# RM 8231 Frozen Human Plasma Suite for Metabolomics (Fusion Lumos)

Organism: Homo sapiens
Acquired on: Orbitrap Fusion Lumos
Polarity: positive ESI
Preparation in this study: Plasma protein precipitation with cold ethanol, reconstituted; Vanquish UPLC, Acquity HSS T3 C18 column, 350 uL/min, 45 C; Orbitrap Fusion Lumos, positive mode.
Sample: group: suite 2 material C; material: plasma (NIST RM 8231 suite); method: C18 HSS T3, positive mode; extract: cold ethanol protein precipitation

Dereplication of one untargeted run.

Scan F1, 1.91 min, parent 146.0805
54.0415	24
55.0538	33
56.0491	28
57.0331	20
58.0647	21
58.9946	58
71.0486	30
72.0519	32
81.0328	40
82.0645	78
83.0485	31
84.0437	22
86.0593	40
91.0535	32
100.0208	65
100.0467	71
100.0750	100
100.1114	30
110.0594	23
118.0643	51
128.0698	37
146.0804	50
Ion formula C6H12NO3+; adduct and structure open. Confidence 1.00.
Fragment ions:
  m/z 55.0538 C4H7+ loss of C2H5NO3
  m/z 56.0491 C3H6N+ loss of C3H6O3
  m/z 57.0331 C3H5O+ loss of C3H7NO2
  m/z 58.0647 C3H8N+ loss of C3H4O3
  m/z 71.0486 C4H7O+ loss of C2H5NO2
  m/z 81.0328 C5H5O+ loss of CH7NO2
  m/z 82.0645 C5H8N+ loss of CH2O2 + H2O
  m/z 83.0485 C5H7O+ loss of CH5NO2
  m/z 84.0437 C4H6NO+ loss of C2H6O2
  m/z 86.0593 C4H8NO+ loss of C2H4O2
  m/z 100.0750 C5H10NO+ loss of CH2O2
  m/z 110.0594 C6H8NO+ loss of 2 H2O
  m/z 128.0698 C6H10NO2+ loss of H2O
  m/z 146.0804 C6H12NO3+ (precursor)

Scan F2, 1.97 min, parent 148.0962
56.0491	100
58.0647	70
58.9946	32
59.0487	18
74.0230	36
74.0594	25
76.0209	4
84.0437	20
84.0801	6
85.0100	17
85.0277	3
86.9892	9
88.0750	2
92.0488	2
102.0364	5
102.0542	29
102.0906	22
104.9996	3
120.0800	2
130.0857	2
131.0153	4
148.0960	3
Ion formula C6H14NO3+; adduct and structure open. Confidence 1.00.
Fragment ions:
  m/z 56.0491 C3H6N+ loss of C3H8O3
  m/z 58.0647 C3H8N+ loss of C3H6O3
  m/z 59.0487 C3H7O+ loss of C3H7NO2
  m/z 74.0230 C2H4NO2+ loss of C4H10O
  m/z 74.0594 C3H8NO+ loss of C3H6O2
  m/z 84.0437 C4H6NO+ loss of C2H8O2
  m/z 84.0801 C5H10N+ loss of CH2O2 + H2O
  m/z 102.0542 C4H8NO2+ loss of C2H6O
  m/z 102.0906 C5H12NO+ loss of CH2O2
  m/z 148.0960 C6H14NO3+ (precursor)

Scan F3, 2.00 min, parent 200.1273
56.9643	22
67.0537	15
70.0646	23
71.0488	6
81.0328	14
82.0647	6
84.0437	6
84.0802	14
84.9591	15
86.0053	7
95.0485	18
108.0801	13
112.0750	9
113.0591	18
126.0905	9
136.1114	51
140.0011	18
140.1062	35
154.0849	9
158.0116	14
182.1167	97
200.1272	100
Ion formula C10H18NO3+; adduct and structure open. Confidence 0.99.
Fragment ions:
  m/z 67.0537 C5H7+
  m/z 70.0646 C4H8N+
  m/z 71.0488 C4H7O+
  m/z 81.0328 C5H5O+
  m/z 82.0647 C5H8N+
  m/z 84.0437 C4H6NO+
  m/z 84.0802 C5H10N+
  m/z 95.0485 C6H7O+
  m/z 108.0801 C7H10N+ loss of C3H8O3
  m/z 112.0750 C6H10NO+ loss of C4H8O2
  m/z 113.0591 C6H9O2+ loss of C4H9NO
  m/z 126.0905 C7H12NO+ loss of C3H6O2
  m/z 136.1114 C9H14N+ loss of CH2O2 + H2O
  m/z 140.1062 C8H14NO+ loss of C2H4O2
  m/z 154.0849 C8H12NO2+ loss of C2H6O
  m/z 182.1167 C10H16NO2+ loss of H2O
  m/z 200.1272 C10H18NO3+ (precursor)
